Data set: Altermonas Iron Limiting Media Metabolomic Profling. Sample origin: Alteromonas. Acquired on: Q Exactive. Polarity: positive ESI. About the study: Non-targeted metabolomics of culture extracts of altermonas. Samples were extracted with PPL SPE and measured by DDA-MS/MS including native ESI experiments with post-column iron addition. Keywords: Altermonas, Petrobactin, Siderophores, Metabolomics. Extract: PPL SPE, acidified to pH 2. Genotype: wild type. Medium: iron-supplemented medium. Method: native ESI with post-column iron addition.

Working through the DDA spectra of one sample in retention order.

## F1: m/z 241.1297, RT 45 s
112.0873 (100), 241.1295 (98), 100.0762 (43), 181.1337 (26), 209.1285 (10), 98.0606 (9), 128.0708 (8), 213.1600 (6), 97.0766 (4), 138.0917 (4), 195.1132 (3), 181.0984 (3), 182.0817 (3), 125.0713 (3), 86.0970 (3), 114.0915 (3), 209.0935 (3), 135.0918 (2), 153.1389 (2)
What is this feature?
C10H17N4O3+; most likely C10H16N4O3 as [M+H]+. No structure assigned.
Peak formulas, by exact mass: 241.1295 = precursor | 128.0708 = C6H10NO2+ | 112.0873 = C5H10N3+ | 100.0762 = C5H10NO+ | 98.0606 = C5H8NO+

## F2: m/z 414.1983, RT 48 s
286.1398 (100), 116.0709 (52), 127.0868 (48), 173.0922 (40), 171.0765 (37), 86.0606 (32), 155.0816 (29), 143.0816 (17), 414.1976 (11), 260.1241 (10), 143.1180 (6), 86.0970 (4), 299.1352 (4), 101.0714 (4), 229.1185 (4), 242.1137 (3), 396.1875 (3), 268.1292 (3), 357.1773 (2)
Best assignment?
C17H28N5O7+; most likely C17H27N5O7 as [M+H]+. No structure assigned.
Peak formulas, by exact mass: 414.1976 = precursor | 299.1352 = C12H19N4O5+ | 286.1398 = C12H20N3O5+ | 260.1241 = C10H18N3O5+ | 173.0922 = C7H13N2O3+ | 171.0765 = C7H11N2O3+ | 155.0816 = C7H11N2O2+ | 143.1180 = C7H15N2O+ | 143.0816 = C6H11N2O2+ | 127.0868 = C6H11N2O+ | 116.0709 = C5H10NO2+ | 101.0714 = C4H9N2O+ | 86.0970 = C5H12N+ | 86.0606 = C4H8NO+

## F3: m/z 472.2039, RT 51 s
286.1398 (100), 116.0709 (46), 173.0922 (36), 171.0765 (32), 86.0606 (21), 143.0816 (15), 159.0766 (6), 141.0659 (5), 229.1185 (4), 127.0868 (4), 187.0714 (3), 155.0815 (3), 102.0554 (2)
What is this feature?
C19H30N5O9+; most likely C19H29N5O9 as [M+H]+. No structure assigned. Class: Carboxylic acids and derivatives.
Ranked candidates for C19H29N5O9 [M+H]+: 0.16 NCC(=O)NC(CCC(=O)O)C(=O)N1CC(O)CC1C(=O)NCC(=O)N1CCCC1C(=O)O (in silico) | 0.84 none of these
Peak formulas, by exact mass: 286.1398 = C12H20N3O5+ | 173.0922 = C7H13N2O3+ | 171.0765 = C7H11N2O3+ | 159.0766 = C6H11N2O3+ | 143.0816 = C6H11N2O2+ | 141.0659 = C6H9N2O2+ | 116.0709 = C5H10NO2+ | 86.0606 = C4H8NO+

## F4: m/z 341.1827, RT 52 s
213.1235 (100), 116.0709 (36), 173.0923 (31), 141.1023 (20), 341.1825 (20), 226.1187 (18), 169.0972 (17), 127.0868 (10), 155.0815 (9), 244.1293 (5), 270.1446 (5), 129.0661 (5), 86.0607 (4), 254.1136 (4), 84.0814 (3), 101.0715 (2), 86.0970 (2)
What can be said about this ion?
The ion is C15H25N4O5+. Possibly formed in the source.
Peak formulas, by exact mass: 341.1825 = precursor | 270.1446 = C12H20N3O4+ loss of C3H5NO | 244.1293 = C10H18N3O4+ loss of C5H7NO | 226.1187 = C10H16N3O3+ | 213.1235 = C10H17N2O3+ | 173.0923 = C7H13N2O3+ | 169.0972 = C8H13N2O2+ | 155.0815 = C7H11N2O2+ | 141.1023 = C7H13N2O+ | 129.0661 = C5H9N2O2+ | 127.0868 = C6H11N2O+ | 116.0709 = C5H10NO2+

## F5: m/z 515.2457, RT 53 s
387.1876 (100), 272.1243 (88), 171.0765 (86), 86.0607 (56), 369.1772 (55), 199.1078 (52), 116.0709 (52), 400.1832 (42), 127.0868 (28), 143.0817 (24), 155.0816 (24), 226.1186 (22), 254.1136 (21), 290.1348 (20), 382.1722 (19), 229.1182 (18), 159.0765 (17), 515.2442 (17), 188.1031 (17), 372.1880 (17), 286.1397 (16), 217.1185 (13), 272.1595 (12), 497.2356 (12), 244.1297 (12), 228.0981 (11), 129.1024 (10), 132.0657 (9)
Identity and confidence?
C21H35N6O9+; most likely C21H34N6O9 as [M+H]+. No structure assigned.
Peak formulas, by exact mass: 515.2442 = precursor | 497.2356 = C21H33N6O8+ loss of H2O | 400.1832 = C16H26N5O7+ | 387.1876 = C16H27N4O7+ | 382.1722 = C16H24N5O6+ | 372.1880 = C15H26N5O6+ | 369.1772 = C16H25N4O6+ | 290.1348 = C11H20N3O6+ | 286.1397 = C12H20N3O5+ | 272.1595 = C10H20N6O3+• | 272.1243 = C11H18N3O5+ | 254.1136 = C11H16N3O4+ | 244.1297 = C10H18N3O4+ | 229.1182 = C10H17N2O4+ | 228.0981 = C9H14N3O4+ | 226.1186 = C10H16N3O3+ | 217.1185 = C9H17N2O4+ | 199.1078 = C9H15N2O3+ | 188.1031 = C7H14N3O3+ | 171.0765 = C7H11N2O3+ | 159.0765 = C6H11N2O3+ | 155.0816 = C7H11N2O2+ | 143.0817 = C6H11N2O2+ | 132.0657 = C5H10NO3+ | 129.1024 = C6H13N2O+ | 127.0868 = C6H11N2O+ | 116.0709 = C5H10NO2+ | 86.0607 = C4H8NO+

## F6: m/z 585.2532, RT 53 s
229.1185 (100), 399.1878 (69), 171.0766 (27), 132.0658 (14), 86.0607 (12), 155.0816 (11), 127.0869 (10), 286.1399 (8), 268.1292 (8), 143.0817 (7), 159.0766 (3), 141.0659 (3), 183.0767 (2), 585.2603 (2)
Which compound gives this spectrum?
C24H37N6O11+; most likely C24H36N6O11 as [M+H]+. No structure assigned.
Ranked candidates for C24H36N6O11 [M+H]+: 0.13 NCC(=O)NC(CCC(=O)O)C(=O)N1CC(O)CC1C(=O)NCC(=O)N1CCCC1C(=O)N1CC(O)CC1C(=O)O (in silico) | 0.87 none of these
Peak formulas, by exact mass: 286.1399 = C12H20N3O5+ | 268.1292 = C12H18N3O4+ | 229.1185 = C10H17N2O4+ | 171.0766 = C7H11N2O3+ | 155.0816 = C7H11N2O2+ | 143.0817 = C6H11N2O2+ | 132.0658 = C5H10NO3+ | 127.0869 = C6H11N2O+ | 86.0607 = C4H8NO+

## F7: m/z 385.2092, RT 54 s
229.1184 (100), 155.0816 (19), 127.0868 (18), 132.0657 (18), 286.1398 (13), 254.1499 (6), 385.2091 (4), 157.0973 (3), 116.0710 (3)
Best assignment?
C17H29N4O6+; most likely C17H28N4O6 as [M+H]+. No structure assigned.
Ranked candidates for C17H28N4O6 [M+H]+: 0.20 CC(C)C(N)C(=O)NCC(=O)N1CCCC1C(=O)N1CC(O)CC1C(=O)O (in silico) | 0.80 none of these
Peak formulas, by exact mass: 385.2091 = precursor | 286.1398 = C12H20N3O5+ loss of C5H9NO | 254.1499 = C12H20N3O3+ | 229.1184 = C10H17N2O4+ | 155.0816 = C7H11N2O2+ | 132.0657 = C5H10NO3+ | 127.0868 = C6H11N2O+

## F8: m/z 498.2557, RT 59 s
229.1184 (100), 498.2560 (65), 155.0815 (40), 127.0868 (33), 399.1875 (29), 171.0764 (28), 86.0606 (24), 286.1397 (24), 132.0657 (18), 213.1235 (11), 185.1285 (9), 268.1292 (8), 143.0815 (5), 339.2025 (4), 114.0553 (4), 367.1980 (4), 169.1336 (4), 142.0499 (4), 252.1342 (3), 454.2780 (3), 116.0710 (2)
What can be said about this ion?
C22H36N5O8+; most likely C22H35N5O8 as [M+H]+. No structure assigned.
Peak formulas, by exact mass: 498.2560 = precursor | 399.1875 = C17H27N4O7+ loss of C5H9NO | 286.1397 = C12H20N3O5+ | 268.1292 = C12H18N3O4+ | 229.1184 = C10H17N2O4+ | 213.1235 = C10H17N2O3+ | 185.1285 = C9H17N2O2+ | 171.0764 = C7H11N2O3+ | 155.0815 = C7H11N2O2+ | 143.0815 = C6H11N2O2+ | 132.0657 = C5H10NO3+ | 127.0868 = C6H11N2O+ | 114.0553 = C5H8NO2+ | 86.0606 = C4H8NO+

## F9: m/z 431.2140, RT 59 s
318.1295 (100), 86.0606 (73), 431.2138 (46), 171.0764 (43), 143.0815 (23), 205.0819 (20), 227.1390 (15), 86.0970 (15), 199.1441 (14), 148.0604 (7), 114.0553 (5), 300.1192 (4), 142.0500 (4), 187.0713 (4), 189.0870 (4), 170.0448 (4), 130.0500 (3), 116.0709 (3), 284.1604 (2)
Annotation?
C18H31N4O8+; most likely C18H30N4O8 as [M+H]+. No structure assigned.
Ranked candidates for C18H30N4O8 [M+H]+: 0.15 CCC(C)C(N)C(=O)N1CC(O)CC1C(=O)NCC(=O)NC(CCC(=O)O)C(=O)O (in silico) | 0.04 CC(C)CC(N)C(=O)N1CC(O)CC1C(=O)NCC(=O)NC(CCC(=O)O)C(=O)O (in silico) | 0.81 none of these
Peak formulas, by exact mass: 431.2138 = precursor | 318.1295 = C12H20N3O7+ | 300.1192 = C12H18N3O6+ | 227.1390 = C11H19N2O3+ | 205.0819 = C7H13N2O5+ | 199.1441 = C10H19N2O2+ | 171.0764 = C7H11N2O3+ | 148.0604 = C5H10NO4+ | 143.0815 = C6H11N2O2+ | 142.0500 = C6H8NO3+ | 114.0553 = C5H8NO2+ | 86.0970 = C5H12N+ | 86.0606 = C4H8NO+

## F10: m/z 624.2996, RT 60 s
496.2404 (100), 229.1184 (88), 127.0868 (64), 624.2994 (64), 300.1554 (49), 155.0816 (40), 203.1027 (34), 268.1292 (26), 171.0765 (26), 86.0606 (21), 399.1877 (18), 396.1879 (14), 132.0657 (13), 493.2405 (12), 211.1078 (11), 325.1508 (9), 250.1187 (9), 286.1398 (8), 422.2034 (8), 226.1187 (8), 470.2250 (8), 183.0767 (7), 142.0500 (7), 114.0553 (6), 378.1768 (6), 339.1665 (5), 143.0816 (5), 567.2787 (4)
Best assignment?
C27H42N7O10+; most likely C27H41N7O10 as [M+H]+. No structure assigned.
Peak formulas, by exact mass: 624.2994 = precursor | 567.2787 = C25H39N6O9+ loss of C2H3NO | 496.2404 = C22H34N5O8+ | 493.2405 = C22H33N6O7+ | 470.2250 = C20H32N5O8+ | 399.1877 = C17H27N4O7+ | 300.1554 = C13H22N3O5+ | 286.1398 = C12H20N3O5+ | 268.1292 = C12H18N3O4+ | 250.1187 = C12H16N3O3+ | 229.1184 = C10H17N2O4+ | 226.1187 = C10H16N3O3+ | 211.1078 = C10H15N2O3+ | 203.1027 = C8H15N2O4+ | 183.0767 = C8H11N2O3+ | 171.0765 = C7H11N2O3+ | 155.0816 = C7H11N2O2+ | 143.0816 = C6H11N2O2+ | 142.0500 = C6H8NO3+ | 132.0657 = C5H10NO3+ | 127.0868 = C6H11N2O+ | 114.0553 = C5H8NO2+ | 86.0606 = C4H8NO+

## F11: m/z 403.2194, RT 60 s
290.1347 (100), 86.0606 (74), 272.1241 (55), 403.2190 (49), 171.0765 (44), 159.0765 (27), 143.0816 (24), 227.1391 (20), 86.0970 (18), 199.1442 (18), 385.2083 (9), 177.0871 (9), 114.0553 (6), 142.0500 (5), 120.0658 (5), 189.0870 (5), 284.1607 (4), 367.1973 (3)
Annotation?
C17H31N4O7+; most likely C17H30N4O7 as [M+H]+. No structure assigned. Class: Carboxylic acids and derivatives.
Peak formulas, by exact mass: 403.2190 = precursor | 385.2083 = C17H29N4O6+ loss of H2O | 290.1347 = C11H20N3O6+ | 272.1241 = C11H18N3O5+ | 227.1391 = C11H19N2O3+ | 199.1442 = C10H19N2O2+ | 189.0870 = C7H13N2O4+ | 177.0871 = C6H13N2O4+ | 171.0765 = C7H11N2O3+ | 159.0765 = C6H11N2O3+ | 143.0816 = C6H11N2O2+ | 142.0500 = C6H8NO3+ | 120.0658 = C4H10NO3+ | 114.0553 = C5H8NO2+ | 86.0970 = C5H12N+ | 86.0606 = C4H8NO+

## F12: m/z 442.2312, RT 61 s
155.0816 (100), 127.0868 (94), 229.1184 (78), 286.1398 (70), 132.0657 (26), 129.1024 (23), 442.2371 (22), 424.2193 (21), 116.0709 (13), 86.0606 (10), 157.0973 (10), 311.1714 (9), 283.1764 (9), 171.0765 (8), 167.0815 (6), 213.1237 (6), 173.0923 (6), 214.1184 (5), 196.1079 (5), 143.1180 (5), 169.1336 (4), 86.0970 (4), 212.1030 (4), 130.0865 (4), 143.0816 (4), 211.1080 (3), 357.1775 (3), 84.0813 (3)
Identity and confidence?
C19H32N5O7+; most likely C19H31N5O7 as [M+H]+. No structure assigned.
Peak formulas, by exact mass: 424.2193 = C19H30N5O6+ loss of H2O | 311.1714 = C14H23N4O4+ | 286.1398 = C12H20N3O5+ | 229.1184 = C10H17N2O4+ | 214.1184 = C9H16N3O3+ | 213.1237 = C10H17N2O3+ | 212.1030 = C9H14N3O3+ | 196.1079 = C9H14N3O2+ | 173.0923 = C7H13N2O3+ | 171.0765 = C7H11N2O3+ | 169.1336 = C9H17N2O+ | 167.0815 = C8H11N2O2+ | 157.0973 = C7H13N2O2+ | 155.0816 = C7H11N2O2+ | 143.1180 = C7H15N2O+ | 132.0657 = C5H10NO3+ | 129.1024 = C6H13N2O+ | 127.0868 = C6H11N2O+ | 116.0709 = C5H10NO2+ | 86.0970 = C5H12N+ | 86.0606 = C4H8NO+

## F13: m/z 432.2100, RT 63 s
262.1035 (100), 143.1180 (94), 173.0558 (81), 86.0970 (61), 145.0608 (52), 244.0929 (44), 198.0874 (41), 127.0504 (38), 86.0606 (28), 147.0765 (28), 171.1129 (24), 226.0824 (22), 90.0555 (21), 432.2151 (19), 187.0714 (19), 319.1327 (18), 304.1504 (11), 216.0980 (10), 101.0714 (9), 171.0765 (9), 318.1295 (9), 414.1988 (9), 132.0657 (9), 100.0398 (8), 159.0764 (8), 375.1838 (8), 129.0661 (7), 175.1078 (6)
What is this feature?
C17H30N5O8+; most likely C17H29N5O8 as [M+H]+. No structure assigned.
Peak formulas, by exact mass: 414.1988 = C17H28N5O7+ loss of H2O | 318.1295 = C12H20N3O7+ | 304.1504 = C12H22N3O6+ | 262.1035 = C9H16N3O6+ | 244.0929 = C9H14N3O5+ | 226.0824 = C9H12N3O4+ | 216.0980 = C8H14N3O4+ | 198.0874 = C8H12N3O3+ | 187.0714 = C7H11N2O4+ | 175.1078 = C7H15N2O3+ | 173.0558 = C6H9N2O4+ | 171.1129 = C8H15N2O2+ | 171.0765 = C7H11N2O3+ | 159.0764 = C6H11N2O3+ | 147.0765 = C5H11N2O3+ | 145.0608 = C5H9N2O3+ | 143.1180 = C7H15N2O+ | 132.0657 = C5H10NO3+ | 129.0661 = C5H9N2O2+ | 127.0504 = C5H7N2O2+ | 101.0714 = C4H9N2O+ | 100.0398 = C4H6NO2+ | 90.0555 = C3H8NO2+ | 86.0970 = C5H12N+ | 86.0606 = C4H8NO+

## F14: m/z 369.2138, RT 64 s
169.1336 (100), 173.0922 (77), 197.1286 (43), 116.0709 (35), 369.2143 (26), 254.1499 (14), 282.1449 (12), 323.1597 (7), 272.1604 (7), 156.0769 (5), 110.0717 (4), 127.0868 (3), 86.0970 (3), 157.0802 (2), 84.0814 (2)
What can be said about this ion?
C17H29N4O5+; most likely C17H28N4O5 as [M+H]+. No structure assigned.
Ranked candidates for C17H28N4O5 [M+H]+: 0.58 Pro-Val-Gly-Pro, CC(C)C(NC(=O)C1CCCN1)C(=O)NCC(=O)N1CCCC1C(=O)O | 0.42 none of these
Peak formulas, by exact mass: 369.2143 = precursor | 323.1597 = C16H23N2O5+ loss of CH6N2 | 282.1449 = C13H20N3O4+ loss of C4H9NO | 272.1604 = C12H22N3O4+ loss of C5H7NO | 254.1499 = C12H20N3O3+ | 197.1286 = C10H17N2O2+ | 173.0922 = C7H13N2O3+ | 169.1336 = C9H17N2O+ | 156.0769 = C6H10N3O2+ | 116.0709 = C5H10NO2+

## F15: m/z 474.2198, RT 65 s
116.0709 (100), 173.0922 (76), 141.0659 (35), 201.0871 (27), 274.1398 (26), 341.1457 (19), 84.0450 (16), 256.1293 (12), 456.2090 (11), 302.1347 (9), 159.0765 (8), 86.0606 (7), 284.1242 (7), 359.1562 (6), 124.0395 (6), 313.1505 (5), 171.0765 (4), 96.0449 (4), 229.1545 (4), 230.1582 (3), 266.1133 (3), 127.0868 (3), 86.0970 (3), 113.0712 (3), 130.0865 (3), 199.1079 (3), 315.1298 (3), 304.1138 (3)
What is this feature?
C19H32N5O9+; most likely C19H31N5O9 as [M+H]+. No structure assigned.
Peak formulas, by exact mass: 456.2090 = C19H30N5O8+ loss of H2O | 359.1562 = C14H23N4O7+ | 341.1457 = C14H21N4O6+ | 302.1347 = C12H20N3O6+ | 284.1242 = C12H18N3O5+ | 274.1398 = C11H20N3O5+ | 256.1293 = C11H18N3O4+ | 201.0871 = C8H13N2O4+ | 173.0922 = C7H13N2O3+ | 171.0765 = C7H11N2O3+ | 159.0765 = C6H11N2O3+ | 141.0659 = C6H9N2O2+ | 124.0395 = C6H6NO2+ | 116.0709 = C5H10NO2+ | 86.0606 = C4H8NO+ | 84.0450 = C4H6NO+

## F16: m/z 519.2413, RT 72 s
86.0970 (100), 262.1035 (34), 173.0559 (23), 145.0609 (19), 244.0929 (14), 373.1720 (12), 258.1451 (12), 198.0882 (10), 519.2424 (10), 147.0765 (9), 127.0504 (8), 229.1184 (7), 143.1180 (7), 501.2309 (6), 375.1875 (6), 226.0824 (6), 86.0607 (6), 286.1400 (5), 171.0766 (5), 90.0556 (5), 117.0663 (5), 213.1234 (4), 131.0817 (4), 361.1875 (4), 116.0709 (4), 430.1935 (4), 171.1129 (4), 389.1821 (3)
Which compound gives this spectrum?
C20H35N6O10+; most likely C20H34N6O10 as [M+H]+. No structure assigned. Class: Polypeptides.
Peak formulas, by exact mass: 519.2424 = precursor | 501.2309 = C20H33N6O9+ loss of H2O | 430.1935 = C17H28N5O8+ loss of C3H7NO2 | 375.1875 = C15H27N4O7+ | 373.1720 = C15H25N4O7+ | 286.1400 = C12H20N3O5+ | 262.1035 = C9H16N3O6+ | 258.1451 = C11H20N3O4+ | 244.0929 = C9H14N3O5+ | 229.1184 = C10H17N2O4+ | 226.0824 = C9H12N3O4+ | 213.1234 = C10H17N2O3+ | 198.0882 = C8H12N3O3+ | 173.0559 = C6H9N2O4+ | 171.0766 = C7H11N2O3+ | 147.0765 = C5H11N2O3+ | 145.0609 = C5H9N2O3+ | 143.1180 = C7H15N2O+ | 131.0817 = C5H11N2O2+ | 127.0504 = C5H7N2O2+ | 117.0663 = C4H9N2O2+ | 116.0709 = C5H10NO2+ | 90.0556 = C3H8NO2+ | 86.0970 = C5H12N+ | 86.0607 = C4H8NO+

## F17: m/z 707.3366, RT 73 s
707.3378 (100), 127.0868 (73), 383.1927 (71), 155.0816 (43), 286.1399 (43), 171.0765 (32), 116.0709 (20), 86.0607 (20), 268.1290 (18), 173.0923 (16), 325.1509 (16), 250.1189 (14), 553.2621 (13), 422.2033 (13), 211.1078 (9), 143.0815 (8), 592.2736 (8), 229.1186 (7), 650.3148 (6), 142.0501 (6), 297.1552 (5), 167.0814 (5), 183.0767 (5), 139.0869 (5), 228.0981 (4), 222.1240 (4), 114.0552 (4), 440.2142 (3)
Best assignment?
C31H47N8O11+; most likely C31H46N8O11 as [M+H]+. No structure assigned.
Ranked candidates for C31H46N8O11 [M+H]+: 0.11 NCC(=O)N1CCCC1C(=O)N1CC(O)CC1C(=O)NCC(=O)N1CCCC1C(=O)N1CC(O)CC1C(=O)NCC(=O)N1CCCC1C(=O)O (in silico) | 0.89 none of these
Peak formulas, by exact mass: 707.3378 = precursor | 650.3148 = C29H44N7O10+ loss of C2H3NO | 553.2621 = C24H37N6O9+ | 286.1399 = C12H20N3O5+ | 268.1290 = C12H18N3O4+ | 250.1189 = C12H16N3O3+ | 229.1186 = C10H17N2O4+ | 228.0981 = C9H14N3O4+ | 222.1240 = C11H16N3O2+ | 211.1078 = C10H15N2O3+ | 183.0767 = C8H11N2O3+ | 173.0923 = C7H13N2O3+ | 171.0765 = C7H11N2O3+ | 167.0814 = C8H11N2O2+ | 155.0816 = C7H11N2O2+ | 143.0815 = C6H11N2O2+ | 142.0501 = C6H8NO3+ | 139.0869 = C7H11N2O+ | 127.0868 = C6H11N2O+ | 116.0709 = C5H10NO2+ | 114.0552 = C5H8NO2+ | 86.0607 = C4H8NO+

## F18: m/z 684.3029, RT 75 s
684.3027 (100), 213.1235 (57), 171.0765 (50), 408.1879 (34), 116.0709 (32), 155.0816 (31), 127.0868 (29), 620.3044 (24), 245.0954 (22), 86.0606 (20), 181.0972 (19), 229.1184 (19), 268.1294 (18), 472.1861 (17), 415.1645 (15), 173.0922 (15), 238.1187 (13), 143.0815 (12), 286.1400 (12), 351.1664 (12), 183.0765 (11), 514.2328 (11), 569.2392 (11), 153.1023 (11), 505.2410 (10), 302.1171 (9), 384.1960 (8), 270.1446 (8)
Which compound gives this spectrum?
C29H46N7O10S+; most likely C29H45N7O10S as [M+H]+. No structure assigned.
Peak formulas, by exact mass: 684.3027 = precursor | 620.3044 = C28H42N7O9+ loss of CH4OS | 569.2392 = C24H37N6O8S+ | 514.2328 = C22H36N5O7S+ | 505.2410 = C23H33N6O7+ | 286.1400 = C12H20N3O5+ | 270.1446 = C12H20N3O4+ | 268.1294 = C12H18N3O4+ | 238.1187 = C11H16N3O3+ | 229.1184 = C10H17N2O4+ | 213.1235 = C10H17N2O3+ | 183.0765 = C8H11N2O3+ | 181.0972 = C9H13N2O2+ | 173.0922 = C7H13N2O3+ | 171.0765 = C7H11N2O3+ | 155.0816 = C7H11N2O2+ | 153.1023 = C8H13N2O+ | 143.0815 = C6H11N2O2+ | 127.0868 = C6H11N2O+ | 116.0709 = C5H10NO2+ | 86.0606 = C4H8NO+

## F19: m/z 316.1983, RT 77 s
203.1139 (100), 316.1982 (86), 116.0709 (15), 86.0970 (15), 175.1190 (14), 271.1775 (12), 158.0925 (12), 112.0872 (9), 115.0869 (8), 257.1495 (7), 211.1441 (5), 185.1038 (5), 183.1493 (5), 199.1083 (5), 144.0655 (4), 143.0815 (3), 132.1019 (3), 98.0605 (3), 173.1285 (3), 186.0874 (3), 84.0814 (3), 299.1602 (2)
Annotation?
C13H26N5O4+; most likely C13H25N5O4 as [M+H]+. No structure assigned. Class: Carboxylic acids and derivatives.
Peak formulas, by exact mass: 316.1982 = precursor | 271.1775 = C12H23N4O3+ loss of CH3NO | 257.1495 = C12H21N2O4+ loss of CH5N3 | 211.1441 = C11H19N2O2+ | 203.1139 = C7H15N4O3+ | 199.1083 = C9H15N2O3+ | 185.1038 = C7H13N4O2+ | 183.1493 = C10H19N2O+ | 175.1190 = C6H15N4O2+ | 158.0925 = C6H12N3O2+ | 116.0709 = C5H10NO2+ | 115.0869 = C5H11N2O+ | 112.0872 = C5H10N3+ | 86.0970 = C5H12N+

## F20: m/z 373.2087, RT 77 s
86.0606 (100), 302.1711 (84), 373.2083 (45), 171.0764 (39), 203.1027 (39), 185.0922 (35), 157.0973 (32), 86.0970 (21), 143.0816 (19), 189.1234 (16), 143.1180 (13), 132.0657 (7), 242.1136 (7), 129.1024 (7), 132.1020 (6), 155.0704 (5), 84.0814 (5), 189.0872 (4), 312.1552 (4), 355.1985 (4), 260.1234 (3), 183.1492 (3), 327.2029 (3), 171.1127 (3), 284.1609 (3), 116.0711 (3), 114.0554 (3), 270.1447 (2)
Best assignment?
C16H29N4O6+; most likely C16H28N4O6 as [M+H]+. No structure assigned.
Ranked candidates for C16H28N4O6 [M+H]+: 0.09 CC(C)CC(NC(=O)CNC(=O)C1CC(O)CN1C(=O)C(C)N)C(=O)O (in silico) | 0.03 CCC(C)C(NC(=O)CNC(=O)C1CC(O)CN1C(=O)C(C)N)C(=O)O (in silico) | 0.88 none of these
Peak formulas, by exact mass: 373.2083 = precursor | 302.1711 = C13H24N3O5+ loss of C3H5NO | 242.1136 = C10H16N3O4+ | 203.1027 = C8H15N2O4+ | 189.1234 = C8H17N2O3+ | 189.0872 = C7H13N2O4+ | 185.0922 = C8H13N2O3+ | 171.0764 = C7H11N2O3+ | 157.0973 = C7H13N2O2+ | 155.0704 = C8H11O3+ | 143.1180 = C7H15N2O+ | 143.0816 = C6H11N2O2+ | 132.1020 = C6H14NO2+ | 132.0657 = C5H10NO3+ | 129.1024 = C6H13N2O+ | 86.0970 = C5H12N+ | 86.0606 = C4H8NO+ | 84.0814 = C5H10N+

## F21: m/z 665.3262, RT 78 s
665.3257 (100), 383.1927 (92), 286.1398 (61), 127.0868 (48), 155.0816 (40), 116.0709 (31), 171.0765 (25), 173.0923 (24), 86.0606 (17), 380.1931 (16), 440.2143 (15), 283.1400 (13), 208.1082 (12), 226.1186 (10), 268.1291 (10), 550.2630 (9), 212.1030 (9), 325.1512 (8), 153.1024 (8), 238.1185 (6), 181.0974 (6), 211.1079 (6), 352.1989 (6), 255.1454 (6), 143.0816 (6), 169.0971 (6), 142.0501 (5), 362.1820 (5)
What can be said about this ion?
C29H45N8O10+; most likely C29H44N8O10 as [M+H]+. No structure assigned.
Ranked candidates for C29H44N8O10 [M+H]+: 0.15 CC(NC(=O)C1CCCN1C(=O)CN)C(=O)NCC(=O)N1CCCC1C(=O)N1CC(O)CC1C(=O)NCC(=O)N1CCCC1C(=O)O (in silico) | 0.85 none of these
Peak formulas, by exact mass: 665.3257 = precursor | 440.2143 = C19H30N5O7+ | 352.1989 = C16H26N5O4+ | 286.1398 = C12H20N3O5+ | 268.1291 = C12H18N3O4+ | 255.1454 = C11H19N4O3+ | 238.1185 = C11H16N3O3+ | 226.1186 = C10H16N3O3+ | 212.1030 = C9H14N3O3+ | 211.1079 = C10H15N2O3+ | 208.1082 = C10H14N3O2+ | 181.0974 = C9H13N2O2+ | 173.0923 = C7H13N2O3+ | 171.0765 = C7H11N2O3+ | 169.0971 = C8H13N2O2+ | 155.0816 = C7H11N2O2+ | 153.1024 = C8H13N2O+ | 143.0816 = C6H11N2O2+ | 142.0501 = C6H8NO3+ | 127.0868 = C6H11N2O+ | 116.0709 = C5H10NO2+ | 86.0606 = C4H8NO+

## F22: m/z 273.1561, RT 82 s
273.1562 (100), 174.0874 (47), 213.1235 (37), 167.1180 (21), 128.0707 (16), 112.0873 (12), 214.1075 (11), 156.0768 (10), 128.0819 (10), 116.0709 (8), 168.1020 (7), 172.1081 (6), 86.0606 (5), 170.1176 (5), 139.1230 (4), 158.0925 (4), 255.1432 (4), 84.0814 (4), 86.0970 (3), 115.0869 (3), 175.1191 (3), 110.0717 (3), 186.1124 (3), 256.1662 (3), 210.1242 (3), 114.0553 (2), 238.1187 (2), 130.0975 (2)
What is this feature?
C11H21N4O4+; most likely C11H20N4O4 as [M+H]+. No structure assigned. Class: Carboxylic acids and derivatives.
Peak formulas, by exact mass: 273.1562 = precursor | 238.1187 = C11H16N3O3+ loss of H2O + NH3 | 214.1075 = C10H16NO4+ loss of CH5N3 | 213.1235 = C10H17N2O3+ loss of CH4N2O | 210.1242 = C10H16N3O2+ loss of CH5NO2 | 186.1124 = C9H16NO3+ loss of C2H5N3O | 175.1191 = C6H15N4O2+ loss of C5H6O2 | 174.0874 = C6H12N3O3+ loss of C5H9NO | 172.1081 = C7H14N3O2+ | 170.1176 = C9H16NO2+ | 168.1020 = C9H14NO2+ | 167.1180 = C9H15N2O+ | 158.0925 = C6H12N3O2+ | 156.0768 = C6H10N3O2+ | 139.1230 = C8H15N2+ | 130.0975 = C5H12N3O+ | 128.0819 = C5H10N3O+ | 128.0707 = C6H10NO2+ | 116.0709 = C5H10NO2+ | 115.0869 = C5H11N2O+ | 114.0553 = C5H8NO2+ | 112.0873 = C5H10N3+ | 110.0717 = C5H8N3+ | 86.0970 = C5H12N+ | 86.0606 = C4H8NO+ | 84.0814 = C5H10N+
